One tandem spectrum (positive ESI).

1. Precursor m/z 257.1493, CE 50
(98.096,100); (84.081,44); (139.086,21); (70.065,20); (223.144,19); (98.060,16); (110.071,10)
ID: Tentative composition C12H21N2O4+. Retention time: 872 s.
Annotated peaks: 139.086: C7H11N2O+; 98.096: C6H12N+; 98.060: C5H8NO+; 84.081: C5H10N+; 70.065: C4H8N+

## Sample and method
Organism or sample type: Escherichia coli
Acquired on: Thermo Orbitrap Exploris 240
Strain: clinical isolate
Material: culture supernatant
Dose: 4x MIC
Time: 0 h
Data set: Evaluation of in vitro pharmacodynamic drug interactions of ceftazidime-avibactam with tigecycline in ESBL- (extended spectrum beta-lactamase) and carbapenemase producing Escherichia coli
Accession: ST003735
